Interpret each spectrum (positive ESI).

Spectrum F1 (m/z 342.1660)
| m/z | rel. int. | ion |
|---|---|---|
| 83.0493 | 7 | C5H7O+ |
| 84.0810 | 10 | C5H10N+ |
| 87.0442 | 100 | C4H7O2+ |
| 89.0598 | 9 | C4H9O2+ |
| 117.0546 | 6 | C5H9O3+ |
| 126.0915 | 4 |  |
| 133.0859 | 5 | C6H13O3+ |
| 182.1291 | 7 | C9H16N3O+ (loss of C6H8O5) |
| 183.0769 | 6 | C8H11N2O3+ (loss of C7H13NO3) |
| 192.0775 | 4 |  |
| 194.1063 | 4 |  |
| 205.1001 | 4 |  |
| 208.0726 | 4 | C9H10N3O3+ (loss of C6H14O3) |
| 208.1452 | 7 | C11H18N3O+ (loss of C4H6O5) |
| 215.1068 | 4 |  |
| 225.0878 | 4 |  |
| 232.1074 | 6 | C12H14N3O2+ (loss of C3H10O4) |
| 243.1002 | 4 |  |
| 251.1031 | 9 | C12H15N2O4+ (loss of C3H9NO2) |
| 261.1125 | 5 |  |
| 264.1334 | 8 |  |
| 265.1191 | 9 | C13H17N2O4+ (loss of C2H7NO2) |
| 274.1188 | 4 |  |
| 278.1060 | 4 |  |
| 279.1254 | 5 |  |
| 282.1448 | 21 | C13H20N3O4+ (loss of C2H4O2) |
| 283.1293 | 6 | C13H19N2O5+ (loss of C2H5NO) |
| 289.1072 | 6 |  |
| 300.1552 | 8 | C13H22N3O5+ (loss of C2H2O) |
| 306.0996 | 4 |  |
| 306.1403 | 7 |  |
| 307.1183 | 11 |  |
| 324.1098 | 4 |  |
| 324.1535 | 23 |  |
| 325.1292 | 9 |  |
| 342.1660 | 26 | precursor |
Which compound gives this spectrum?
Ion formula probably C15H24N3O6+. Eluted at 4.0 min.

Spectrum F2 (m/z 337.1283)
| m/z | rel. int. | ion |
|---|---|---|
| 109.0648 | 13 | C7H9O+ |
| 119.0856 | 15 | C9H11+ |
| 125.0597 | 14 | C7H9O2+ |
| 145.1013 | 17 | C11H13+ (loss of C6H8O7) |
| 157.1013 | 17 | C12H13+ (loss of C5H8O7) |
| 159.0806 | 13 | C11H11O+ (loss of C6H10O6) |
| 159.1169 | 15 | C12H15+ (loss of C5H6O7) |
| 161.0961 | 15 | C11H13O+ (loss of C6H8O6) |
| 169.0862 | 21 | C9H13O3+ (loss of C8H8O4) |
| 171.1170 | 19 | C13H15+ (loss of C4H6O7) |
| 173.0959 | 15 | C12H13O+ (loss of C5H8O6) |
| 185.0963 | 15 | C13H13O+ (loss of C4H8O6) |
| 185.1324 | 12 | C14H17+ (loss of C3H4O7) |
| 187.0967 | 100 | C9H15O4+ (loss of C8H6O3) |
| 189.0905 | 14 | C12H13O2+ (loss of C5H8O5) |
| 199.1122 | 16 | C14H15O+ (loss of C3H6O6) |
| 203.1067 | 16 | C13H15O2+ (loss of C4H6O5) |
| 213.0912 | 13 | C14H13O2+ (loss of C3H8O5) |
| 213.1274 | 13 | C15H17O+ (loss of C2H4O6) |
| 217.1221 | 15 | C14H17O2+ (loss of C3H4O5) |
| 227.1068 | 17 | C15H15O2+ (loss of C2H6O5) |
| 227.1428 | 15 |  |
| 231.1012 | 14 | C14H15O3+ (loss of C3H6O4) |
| 231.1402 | 15 |  |
| 245.0914 | 13 |  |
| 245.1179 | 16 | C15H17O3+ (loss of C2H4O4) |
| 245.1533 | 12 |  |
| 255.1378 | 17 |  |
| 273.1137 | 20 |  |
| 273.1489 | 27 |  |
| 283.1331 | 12 |  |
| 291.1239 | 17 |  |
| 301.1439 | 26 |  |
| 319.1193 | 21 |  |
| 319.1565 | 32 |  |
| 337.1313 | 27 | precursor |
What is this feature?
Ion formula C17H21O7+; adduct and structure open. Eluted at 4.9 min.

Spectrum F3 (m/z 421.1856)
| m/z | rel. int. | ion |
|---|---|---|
| 83.0494 | 38 | C5H7O+ |
| 93.0699 | 45 | C7H9+ |
| 95.0492 | 59 | C6H7O+ |
| 105.0700 | 49 | C8H9+ |
| 107.0857 | 58 | C8H11+ |
| 109.0649 | 53 | C7H9O+ |
| 119.0857 | 60 | C9H11+ |
| 121.0648 | 48 | C8H9O+ |
| 121.1012 | 39 | C9H13+ |
| 123.0806 | 42 | C8H11O+ |
| 133.1012 | 45 | C10H13+ |
| 135.0801 | 47 | C9H11O+ |
| 143.0858 | 41 | C11H11+ |
| 145.1015 | 47 | C11H13+ |
| 147.0808 | 40 | C10H11O+ |
| 149.0965 | 40 | C10H13O+ |
| 157.1013 | 54 | C12H13+ |
| 159.0808 | 52 | C11H11O+ |
| 159.1169 | 42 | C12H15+ |
| 171.1167 | 39 | C13H15+ |
| 173.0962 | 46 | C12H13O+ |
| 183.1166 | 39 | C14H15+ |
| 187.1117 | 37 | C13H15O+ |
| 197.1326 | 36 | C15H17+ |
| 213.1276 | 38 | C15H17O+ |
| 227.1077 | 38 | C15H15O2+ (loss of C7H14O6) |
| 241.1220 | 40 | C16H17O2+ (loss of C6H12O6) |
| 297.1488 | 40 | C19H21O3+ (loss of C3H8O5) |
| 311.1648 | 44 | C20H23O3+ (loss of C2H6O5) |
| 339.1598 | 56 | C21H23O4+ (loss of CH6O4) |
| 343.1544 | 38 | C20H23O5+ (loss of C2H6O3) |
| 357.1700 | 58 | C21H25O5+ (loss of CH2O2 + H2O) |
| 375.1804 | 39 | C21H27O6+ (loss of CH2O2) |
| 385.1617 | 48 |  |
| 403.1744 | 68 | C22H27O7+ (loss of H2O) |
| 421.1868 | 100 | precursor |
Annotation?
C22H29O8+; most likely C22H28O8 as [M+H]+. No structure assigned. Eluted at 6.1 min.

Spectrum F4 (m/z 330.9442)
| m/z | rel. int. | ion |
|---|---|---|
| 81.0701 | 3 |  |
| 93.0700 | 3 |  |
| 105.0699 | 3 |  |
| 107.0856 | 3 |  |
| 109.0649 | 3 |  |
| 119.0855 | 4 |  |
| 123.0809 | 3 |  |
| 135.0804 | 3 |  |
| 137.0960 | 3 |  |
| 145.1012 | 3 |  |
| 147.0806 | 3 |  |
| 157.1013 | 4 |  |
| 159.1169 | 3 |  |
| 161.0962 | 3 |  |
| 169.1014 | 3 |  |
| 171.1166 | 3 |  |
| 173.0961 | 3 |  |
| 183.1165 | 4 |  |
| 197.1327 | 4 |  |
| 199.1122 | 3 |  |
| 211.1124 | 3 |  |
| 220.9837 | 24 | C10H8BrN+• |
| 225.1282 | 4 |  |
| 229.1215 | 3 |  |
| 239.1443 | 3 |  |
| 243.1374 | 3 |  |
| 267.1378 | 3 |  |
| 271.1335 | 3 |  |
| 271.1702 | 3 |  |
| 285.1491 | 6 |  |
| 285.1851 | 4 |  |
| 287.9020 | 4 | C9H8Br2N+ (loss of C2H5N) |
| 299.9020 | 100 | C10H8Br2N+ (loss of CH5N) |
| 313.1443 | 6 |  |
| 313.1806 | 5 |  |
| 330.9442 | 5 | precursor |
What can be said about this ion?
C11H13Br2N2+; most likely C11H12Br2N2 as [M+H]+. No structure assigned. Likely class: Indoles and derivatives. Eluted at 6.4 min.

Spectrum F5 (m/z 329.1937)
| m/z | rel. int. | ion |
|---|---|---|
| 81.0700 | 3 | C6H9+ |
| 83.0492 | 3 | C5H7O+ |
| 93.0698 | 3 | C7H9+ |
| 95.0492 | 3 | C6H7O+ |
| 95.0855 | 4 | C7H11+ |
| 97.0648 | 4 | C6H9O+ |
| 105.0698 | 4 | C8H9+ |
| 107.0856 | 4 | C8H11+ |
| 109.0648 | 4 | C7H9O+ |
| 109.1013 | 3 | C8H13+ |
| 119.0855 | 4 | C9H11+ |
| 121.1014 | 3 | C9H13+ |
| 131.0856 | 3 | C10H11+ (loss of C5H19NaO6) |
| 133.1014 | 3 | C10H13+ (loss of C5H17NaO6) |
| 143.0853 | 3 | C11H11+ (loss of C4H19NaO6) |
| 145.1012 | 3 | C11H13+ (loss of C4H17NaO6) |
| 157.1013 | 4 | C12H13+ (loss of C3H17NaO6) |
| 159.0805 | 3 | C11H11O+ (loss of C4H19NaO5) |
| 159.1169 | 4 | C12H15+ (loss of C3H15NaO6) |
| 169.1013 | 3 | C13H13+ (loss of C2H17NaO6) |
| 171.1165 | 4 | C13H15+ (loss of C2H15NaO6) |
| 173.0786 | 45 | C6H14NaO4+ (loss of C9H16O2) |
| 183.1169 | 4 |  |
| 191.1066 | 3 | C12H15O2+ (loss of C3H15NaO4) |
| 195.1177 | 4 |  |
| 197.1331 | 3 |  |
| 199.1122 | 3 |  |
| 209.1343 | 3 |  |
| 223.1138 | 3 |  |
| 223.1492 | 3 |  |
| 227.1063 | 3 |  |
| 256.2058 | 7 |  |
| 269.1543 | 4 |  |
| 283.1704 | 7 |  |
| 311.1657 | 7 |  |
| 329.1949 | 100 | precursor |
Identity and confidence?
C15H30NaO6+; most likely C15H30O6 as [M+Na]+. No structure assigned. Another ion of the same compound would help confirm this. Eluted at 7.6 min.

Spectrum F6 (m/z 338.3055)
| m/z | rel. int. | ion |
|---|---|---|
| 81.0700 | 4 | C6H9+ |
| 83.0857 | 5 | C6H11+ |
| 84.0809 | 20 | C5H10N+ |
| 85.0650 | 16 | C5H9O+ |
| 99.0805 | 11 | C6H11O+ |
| 100.0757 | 11 | C5H10NO+ |
| 102.0916 | 6 | C5H12NO+ |
| 107.0857 | 5 | C8H11+ |
| 109.1012 | 8 | C8H13+ |
| 111.0805 | 6 | C7H11O+ |
| 114.0915 | 17 | C6H12NO+ |
| 117.0547 | 31 |  |
| 121.1014 | 5 | C9H13+ |
| 138.1278 | 55 | C9H16N+ |
| 143.1066 | 9 | C8H15O2+ (loss of C13H25N) |
| 153.0909 | 5 | C9H13O2+ (loss of C12H27N) |
| 159.1168 | 4 | C12H15+ (loss of C9H25NO2) |
| 161.0810 | 5 |  |
| 166.1593 | 11 | C11H20N+ (loss of C10H20O2) |
| 168.1384 | 40 | C10H18NO+ (loss of C11H22O) |
| 170.1541 | 17 | C10H20NO+ (loss of C11H20O) |
| 214.1805 | 6 | C12H24NO2+ (loss of C9H16) |
| 236.2010 | 4 | C15H26NO+ (loss of C6H14O) |
| 238.2166 | 26 | C15H28NO+ (loss of C6H12O) |
| 243.1745 | 4 |  |
| 254.2115 | 13 | C15H28NO2+ (loss of C6H12) |
| 268.2272 | 49 | C16H30NO2+ (loss of C5H10) |
| 270.2429 | 23 | C16H32NO2+ (loss of C5H8) |
| 275.1627 | 6 |  |
| 285.1849 | 16 |  |
| 303.1590 | 9 |  |
| 303.1957 | 10 |  |
| 320.1912 | 5 |  |
| 321.1695 | 15 |  |
| 321.2059 | 9 |  |
| 338.3056 | 100 | precursor |
What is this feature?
Ion formula C21H40NO2+; adduct and structure open. Eluted at 8.5 min.

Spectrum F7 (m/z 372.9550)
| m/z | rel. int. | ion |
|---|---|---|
| 81.0702 | 3 |  |
| 93.0698 | 3 |  |
| 95.0855 | 4 |  |
| 105.0700 | 3 |  |
| 107.0858 | 3 |  |
| 109.0649 | 2 |  |
| 109.1015 | 3 |  |
| 119.0856 | 3 |  |
| 121.0649 | 2 |  |
| 121.1015 | 3 |  |
| 131.0854 | 3 |  |
| 133.1012 | 3 |  |
| 135.0803 | 2 |  |
| 143.0859 | 3 |  |
| 145.1013 | 3 |  |
| 147.1169 | 3 |  |
| 157.1011 | 3 |  |
| 158.1184 | 3 |  |
| 159.0806 | 2 |  |
| 159.1169 | 2 |  |
| 161.0963 | 3 |  |
| 171.1172 | 2 |  |
| 173.0962 | 2 |  |
| 185.1323 | 3 |  |
| 220.9838 | 58 | C10H8BrN+• |
| 238.2167 | 11 |  |
| 270.2431 | 47 |  |
| 299.9020 | 100 | C10H8Br2N+ (loss of C3H7NO) |
| 309.1858 | 3 |  |
| 327.1958 | 2 |  |
| 328.2481 | 3 |  |
| 355.1908 | 4 |  |
| 372.9553 | 9 | precursor |
Best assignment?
C13H15Br2N2O+; most likely C13H14Br2N2O as [M+H]+. No structure assigned. Likely class: Indoles and derivatives. Eluted at 9.0 min.

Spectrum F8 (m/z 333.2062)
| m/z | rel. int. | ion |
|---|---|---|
| 81.0701 | 40 | C6H9+ |
| 91.0543 | 45 | C7H7+ |
| 93.0700 | 31 | C7H9+ |
| 95.0491 | 28 | C6H7O+ |
| 95.0856 | 41 | C7H11+ |
| 105.0699 | 36 | C8H9+ |
| 107.0857 | 47 | C8H11+ |
| 109.0648 | 29 |  |
| 109.1013 | 42 | C8H13+ |
| 119.0858 | 50 | C9H11+ |
| 121.1013 | 35 | C9H13+ |
| 123.1170 | 25 |  |
| 131.0857 | 28 | C10H11+ |
| 133.1013 | 39 | C10H13+ |
| 135.0804 | 27 | C9H11O+ (loss of C11H18O3) |
| 145.1013 | 47 | C11H13+ (loss of C9H16O4) |
| 147.1170 | 30 | C11H15+ (loss of C9H14O4) |
| 149.0966 | 26 | C10H13O+ (loss of C10H16O3) |
| 157.1014 | 37 | C12H13+ (loss of C8H16O4) |
| 159.1169 | 35 | C12H15+ (loss of C8H14O4) |
| 161.0965 | 26 | C11H13O+ (loss of C9H16O3) |
| 171.1169 | 41 | C13H15+ (loss of C7H14O4) |
| 173.1330 | 26 | C13H17+ (loss of C7H12O4) |
| 185.1328 | 32 | C14H17+ (loss of C6H12O4) |
| 187.1115 | 24 | C13H15O+ (loss of C7H14O3) |
| 199.1119 | 24 | C14H15O+ (loss of C6H14O3) |
| 213.1275 | 35 | C15H17O+ (loss of C5H12O3) |
| 227.1440 | 22 | C16H19O+ (loss of C4H10O3) |
| 269.1902 | 35 | C19H25O+ (loss of CH2O2 + H2O) |
| 273.1519 | 26 |  |
| 273.1842 | 29 |  |
| 287.2010 | 53 | C19H27O2+ (loss of CH2O2) |
| 297.1852 | 31 | C20H25O2+ (loss of 2 H2O) |
| 315.1591 | 37 |  |
| 315.1958 | 75 | C20H27O3+ (loss of H2O) |
| 333.2064 | 100 | precursor |
What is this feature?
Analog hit: 12,15-dihydroxy-7-methyl-8-oxabicyclo[11.3.0]hexadeca-2,10-dien-9-one | CC1CCCC=CC2CC(O)CC2C(O)C=CC(=O)O1 | [M+H-H2O]+ | delta +70.0419 | +C4H6O. (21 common, 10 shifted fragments) That gives C20H29O4+. The formula is firmer than the structure. Eluted at 9.4 min.

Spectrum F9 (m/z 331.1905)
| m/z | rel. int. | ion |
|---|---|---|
| 81.0701 | 20 | C6H9+ |
| 93.0700 | 15 | C7H9+ |
| 95.0856 | 21 | C7H11+ |
| 105.0699 | 19 | C8H9+ |
| 107.0856 | 23 | C8H11+ |
| 109.1014 | 19 | C8H13+ |
| 119.0856 | 23 | C9H11+ |
| 121.1012 | 21 | C9H13+ |
| 131.0857 | 20 | C10H11+ |
| 133.1012 | 20 | C10H13+ (loss of C10H14O4) |
| 135.0803 | 13 | C9H11O+ (loss of C11H16O3) |
| 143.0857 | 16 |  |
| 145.1013 | 22 | C11H13+ (loss of C9H14O4) |
| 147.1169 | 14 | C11H15+ (loss of C9H12O4) |
| 149.0958 | 16 | C10H13O+ (loss of C10H14O3) |
| 151.1122 | 14 | C10H15O+ (loss of C10H12O3) |
| 157.1011 | 19 | C12H13+ (loss of C8H14O4) |
| 159.1165 | 17 | C12H15+ (loss of C8H12O4) |
| 171.1167 | 23 | C13H15+ (loss of C7H12O4) |
| 173.0963 | 16 | C12H13O+ (loss of C8H14O3) |
| 173.1320 | 14 | C13H17+ (loss of C7H10O4) |
| 183.1168 | 15 | C14H15+ (loss of C6H12O4) |
| 185.1328 | 14 | C14H17+ (loss of C6H10O4) |
| 197.1322 | 15 | C15H17+ (loss of C5H10O4) |
| 225.1281 | 13 | C16H17O+ (loss of C4H10O3) |
| 225.1633 | 15 |  |
| 229.1224 | 16 |  |
| 239.1432 | 13 | C17H19O+ (loss of C3H8O3) |
| 253.1597 | 14 |  |
| 267.1745 | 19 | C19H23O+ (loss of CH2O2 + H2O) |
| 271.1693 | 20 | C18H23O2+ (loss of C2H4O2) |
| 285.1852 | 29 | C19H25O2+ (loss of CH2O2) |
| 295.1694 | 16 | C20H23O2+ (loss of 2 H2O) |
| 313.1802 | 53 | C20H25O3+ (loss of H2O) |
| 314.1834 | 14 |  |
| 331.1900 | 100 | precursor |
Annotation?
Level 3: related to the [M+H]+ ion of 3,8,12,16-tetramethyl-7,18-dioxatricyclo[13.3.0.06,8]octadeca-2,11,15-trien-17-one, CC1=CCCC2(C)OC2CCC(C)=CC2OC(=O)C(C)=C2CC1, with +O -H2 (+13.9793 Da). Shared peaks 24, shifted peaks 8. Formula C20H26O4, [M+H]+. The scaffold is a hypothesis. Eluted at 9.5 min.

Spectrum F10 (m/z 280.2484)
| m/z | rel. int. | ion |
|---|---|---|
| 89.0598 | 100 |  |
| 107.0706 | 5 | C4H11O3+ (loss of C10H23NO) |
| 107.0856 | 2 |  |
| 113.1325 | 2 |  |
| 133.0860 | 31 |  |
| 151.0966 | 59 | C6H15O4+ (loss of C8H19N) |
| 157.1590 | 2 |  |
| 201.1851 | 4 | C12H25O2+ (loss of C2H9NO2) |
| 220.1409 | 2 |  |
| 263.2219 | 29 | C14H31O4+ (loss of NH3) |
Best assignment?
C14H34NO4+; most likely C14H30O4 as [M+NH4]+. No structure assigned. Likely class: Organooxygen compounds. Eluted at 9.6 min.
Ranked candidates for C14H30O4 [M+NH4]+: 43% 2-[2-(2-octoxyethoxy)ethoxy]ethanol, CCCCCCCCOCCOCCOCCO; 57% something else

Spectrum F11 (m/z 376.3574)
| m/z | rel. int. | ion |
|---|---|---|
| 79.0546 | 2 |  |
| 81.0701 | 8 | C6H9+ |
| 83.0857 | 10 | C6H11+ |
| 91.0543 | 95 | C7H7+ |
| 93.0700 | 3 |  |
| 95.0492 | 2 |  |
| 95.0856 | 10 | C7H11+ |
| 97.0647 | 2 |  |
| 97.1012 | 6 | C7H13+ |
| 107.0854 | 3 |  |
| 109.1014 | 4 | C8H13+ |
| 121.1015 | 3 |  |
| 123.1169 | 2 |  |
| 125.0962 | 2 |  |
| 131.0856 | 3 |  |
| 133.1013 | 2 |  |
| 135.0805 | 3 |  |
| 135.1169 | 3 |  |
| 147.1167 | 2 |  |
| 149.0600 | 3 |  |
| 155.1072 | 2 |  |
| 159.1171 | 2 |  |
| 173.1174 | 4 |  |
| 184.2062 | 13 | C12H26N+ (loss of C13H20O) |
| 186.2216 | 5 | C12H28N+ (loss of C13H18O) |
| 200.2010 | 3 |  |
| 220.1825 | 3 |  |
| 266.2842 | 2 |  |
| 268.3004 | 5 | C18H38N+ (loss of C7H8O) |
| 284.2592 | 14 |  |
| 284.2950 | 45 | C18H38NO+ (loss of C7H8) |
| 335.1848 | 2 |  |
| 338.3413 | 7 | C22H44NO+ (loss of C3H2) |
| 340.3578 | 79 |  |
| 359.2240 | 2 |  |
| 376.3599 | 100 | precursor |
Annotation?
Ion formula C25H46NO+; adduct and structure open. Eluted at 10.0 min.

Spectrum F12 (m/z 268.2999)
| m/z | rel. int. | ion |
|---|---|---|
| 84.0809 | 12 | C5H10N+ (loss of C13H28) |
| 154.1591 | 3 | C10H20N+ (loss of C8H18) |
| 155.1669 | 2 |  |
| 156.1748 | 67 | C10H22N+ (loss of C8H16) |
| 182.1904 | 1 |  |
| 268.3000 | 100 | precursor |
Annotation?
Ion formula C18H38N+; adduct and structure open. Eluted at 10.1 min.

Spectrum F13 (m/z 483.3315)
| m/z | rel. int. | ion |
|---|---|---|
| 79.0544 | 32 | C6H7+ |
| 81.0701 | 47 | C6H9+ |
| 83.0493 | 46 | C5H7O+ |
| 93.0700 | 45 | C7H9+ |
| 95.0492 | 25 | C6H7O+ |
| 95.0856 | 47 | C7H11+ |
| 97.0649 | 28 | C6H9O+ |
| 105.0701 | 27 | C8H9+ |
| 107.0856 | 47 | C8H11+ |
| 109.0648 | 18 | C7H9O+ |
| 109.1013 | 38 | C8H13+ |
| 119.0856 | 33 | C9H11+ |
| 121.1013 | 46 | C9H13+ |
| 125.0598 | 100 | C7H9O2+ |
| 131.0858 | 27 | C10H11+ |
| 133.1013 | 39 | C10H13+ |
| 135.1168 | 51 | C10H15+ |
| 137.0962 | 21 | C9H13O+ |
| 143.0704 | 50 | C7H11O3+ |
| 145.1014 | 33 | C11H13+ |
| 147.1168 | 33 | C11H15+ |
| 157.1015 | 21 | C12H13+ |
| 159.1171 | 33 | C12H15+ |
| 161.1326 | 20 | C12H17+ |
| 163.1118 | 17 | C11H15O+ |
| 171.1168 | 23 | C13H15+ |
| 173.1328 | 31 | C13H17+ |
| 175.1483 | 27 | C13H19+ |
| 185.1328 | 19 | C14H17+ |
| 187.1479 | 24 | C14H19+ |
| 189.1636 | 18 | C14H21+ |
| 199.1478 | 22 | C15H19+ |
| 311.2592 | 42 | C19H35O3+ (loss of C8H12O4) |
| 429.3033 | 16 |  |
| 447.3055 | 23 |  |
| 465.3227 | 34 | C27H45O6+ (loss of H2O) |
What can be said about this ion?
Ion formula C27H47O7+; adduct and structure open. Eluted at 10.2 min.

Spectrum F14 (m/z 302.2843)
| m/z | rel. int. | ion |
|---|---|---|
| 83.0857 | 6 | C6H11+ |
| 84.0809 | 2 | C5H10N+ |
| 91.0543 | 38 | C7H7+ |
| 97.1012 | 5 | C7H13+ |
| 105.0700 | 2 | C8H9+ (loss of C13H27N) |
| 111.1168 | 1 |  |
| 131.0855 | 1 |  |
| 134.0965 | 24 | C9H12N+ (loss of C12H24) |
| 136.1121 | 7 | C9H14N+ (loss of C12H22) |
| 156.1748 | 3 | C10H22N+ (loss of C11H14) |
| 210.2217 | 15 | C14H28N+ (loss of C7H8) |
| 302.2843 | 100 | precursor |
What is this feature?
Ion formula C21H36N+; adduct and structure open. Likely class: Benzene and substituted derivatives. Eluted at 10.2 min.

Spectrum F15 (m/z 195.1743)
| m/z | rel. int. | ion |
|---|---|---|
| 79.0544 | 1 | C6H7+ (loss of C7H16O) |
| 81.0700 | 3 | C6H9+ (loss of C7H14O) |
| 83.0493 | 4 | C5H7O+ (loss of C8H16) |
| 83.0857 | 3 | C6H11+ (loss of C7H12O) |
| 85.0649 | 2 | C5H9O+ (loss of C8H14) |
| 89.0598 | 1 |  |
| 91.0542 | 1 | C7H7+ (loss of C6H16O) |
| 93.0700 | 4 | C7H9+ (loss of C6H14O) |
| 95.0492 | 1 | C6H7O+ (loss of C7H16) |
| 95.0856 | 6 | C7H11+ (loss of C6H12O) |
| 97.0649 | 5 | C6H9O+ (loss of C7H14) |
| 97.1012 | 1 | C7H13+ (loss of C6H10O) |
| 99.0805 | 1 | C6H11O+ (loss of C7H12) |
| 107.0856 | 6 | C8H11+ (loss of C5H12O) |
| 109.0647 | 1 | C7H9O+ (loss of C6H14) |
| 109.1012 | 3 | C8H13+ (loss of C5H10O) |
| 111.0805 | 11 | C7H11O+ (loss of C6H12) |
| 121.1012 | 6 | C9H13+ (loss of C4H10O) |
| 123.1169 | 1 | C9H15+ (loss of C4H8O) |
| 125.0962 | 11 | C8H13O+ (loss of C5H10) |
| 135.0806 | 1 |  |
| 135.1169 | 3 | C10H15+ (loss of C3H8O) |
| 137.0957 | 1 | C9H13O+ (loss of C4H10) |
| 137.1324 | 1 | C10H17+ (loss of C3H6O) |
| 139.1118 | 5 | C9H15O+ (loss of C4H8) |
| 149.0963 | 1 |  |
| 151.1485 | 1 | C11H19+ (loss of C2H4O) |
| 153.1275 | 3 | C10H17O+ (loss of C3H6) |
| 163.0755 | 1 |  |
| 167.0706 | 1 |  |
| 177.0907 | 1 |  |
| 177.1639 | 3 | C13H21+ (loss of H2O) |
| 195.1744 | 100 | precursor |
Which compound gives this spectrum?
C13H23O+; most likely C13H22O as [M+H]+. No structure assigned. Eluted at 10.4 min.

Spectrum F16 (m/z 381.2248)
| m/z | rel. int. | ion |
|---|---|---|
| 81.0701 | 14 | C6H9+ |
| 83.0857 | 6 | C6H11+ |
| 91.0542 | 10 | C7H7+ |
| 93.0700 | 10 | C7H9+ |
| 95.0494 | 6 | C6H7O+ |
| 95.0856 | 18 | C7H11+ |
| 97.0649 | 7 | C6H9O+ |
| 97.1013 | 6 | C7H13+ |
| 105.0699 | 10 | C8H9+ |
| 107.0855 | 14 | C8H11+ |
| 109.0652 | 6 | C7H9O+ |
| 109.1012 | 18 | C8H13+ |
| 119.0855 | 12 | C9H11+ |
| 121.1011 | 15 | C9H13+ |
| 123.0807 | 7 | C8H11O+ |
| 123.1169 | 8 | C9H15+ |
| 131.0858 | 5 | C10H11+ |
| 133.1012 | 10 | C10H13+ |
| 135.1168 | 12 | C10H15+ |
| 137.0960 | 5 | C9H13O+ |
| 145.1010 | 9 | C11H13+ |
| 147.1171 | 6 | C11H15+ |
| 149.1324 | 5 | C11H17+ |
| 157.1011 | 10 | C12H13+ |
| 159.0805 | 5 | C11H11O+ |
| 159.1171 | 9 | C12H15+ |
| 161.0964 | 6 | C11H13O+ |
| 161.1324 | 5 | C12H17+ |
| 163.1117 | 5 | C11H15O+ |
| 171.1172 | 6 | C13H15+ |
| 173.0967 | 5 | C12H13O+ |
| 173.1325 | 5 | C13H17+ |
| 187.1485 | 5 | C14H19+ (loss of C5H15NaO6) |
| 225.1099 | 67 | C10H18NaO4+ (loss of C9H16O2) |
| 321.2435 | 7 |  |
| 381.2258 | 100 | precursor |
What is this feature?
C19H34NaO6+; most likely C19H34O6 as [M+Na]+. No structure assigned. Likely class: Fatty Acyls. Another ion of the same compound would help confirm this. Eluted at 10.4 min.

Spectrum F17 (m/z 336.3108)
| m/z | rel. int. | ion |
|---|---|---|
| 79.0545 | 3 |  |
| 81.0702 | 8 | C6H9+ |
| 83.0856 | 6 | C6H11+ |
| 85.1014 | 16 | C6H13+ |
| 89.0598 | 100 |  |
| 91.0543 | 4 |  |
| 93.0701 | 4 |  |
| 95.0856 | 8 | C7H11+ |
| 97.1013 | 5 | C7H13+ |
| 98.9843 | 28 |  |
| 105.0699 | 4 |  |
| 107.0703 | 5 | C4H11O3+ |
| 107.0854 | 4 | C8H11+ |
| 109.1013 | 8 | C8H13+ |
| 111.1170 | 2 |  |
| 119.0857 | 4 |  |
| 121.1011 | 3 |  |
| 123.1168 | 5 | C9H15+ |
| 133.0860 | 30 |  |
| 133.1005 | 5 | C10H13+ |
| 135.1168 | 3 |  |
| 147.1170 | 4 |  |
| 151.0966 | 56 | C6H15O4+ (loss of C12H27N) |
| 161.0962 | 13 |  |
| 161.1326 | 3 |  |
| 165.0549 | 8 |  |
| 175.1116 | 5 |  |
| 175.1481 | 3 |  |
| 179.1073 | 4 |  |
| 203.1068 | 12 |  |
| 221.1175 | 32 |  |
| 245.2265 | 7 |  |
| 263.2370 | 8 |  |
| 280.2636 | 6 |  |
| 298.3381 | 13 |  |
| 319.2849 | 17 | C18H39O4+ (loss of NH3) |
Best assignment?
[M+NH4]+ of C18H38O4: Triethylene Glycol Monododecyl Ether, CCCCCCCCCCCCOCCOCCOCCO, or an isomer much like it. Eluted at 10.5 min.
Ranked candidates for C18H38O4 [M+NH4]+: 49% Triethylene Glycol Monododecyl Ether, CCCCCCCCCCCCOCCOCCOCCO; 3% 2-[2-[2-(3-methylundecoxy)ethoxy]ethoxy]ethanol, CCCCCCCCC(C)CCOCCOCCOCCO; 48% something else

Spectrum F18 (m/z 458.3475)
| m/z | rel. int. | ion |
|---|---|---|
| 85.1013 | 24 | C6H13+ |
| 87.0442 | 4 | C4H7O2+ |
| 89.0598 | 99 |  |
| 91.0542 | 6 | C7H7+ |
| 93.0699 | 17 | C7H9+ |
| 95.0490 | 4 | C6H7O+ |
| 95.0855 | 2 |  |
| 112.1121 | 6 |  |
| 119.0491 | 3 |  |
| 119.0856 | 4 |  |
| 121.0649 | 100 | C8H9O+ |
| 133.0860 | 66 |  |
| 135.0805 | 5 | C9H11O+ |
| 147.0805 | 13 | C10H11O+ |
| 149.0962 | 7 | C10H13O+ |
| 154.1226 | 4 |  |
| 163.1117 | 5 | C11H15O+ |
| 165.0912 | 56 | C10H13O2+ |
| 177.1124 | 10 |  |
| 209.1173 | 22 | C12H17O3+ |
| 227.1277 | 5 | C12H19O4+ |
| 247.2058 | 14 | C17H27O+ |
| 271.1539 | 3 |  |
| 291.2321 | 20 |  |
| 296.3314 | 2 |  |
| 315.1805 | 69 | C16H27O6+ (loss of C9H21N) |
| 441.3210 | 12 | C25H45O6+ (loss of NH3) |
Which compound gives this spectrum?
Ion formula C25H48NO6+; adduct and structure open. Likely class: Benzene and substituted derivatives. Eluted at 10.7 min.

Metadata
Source given for the study: environmental samples
MS platform: Q Exactive
Material: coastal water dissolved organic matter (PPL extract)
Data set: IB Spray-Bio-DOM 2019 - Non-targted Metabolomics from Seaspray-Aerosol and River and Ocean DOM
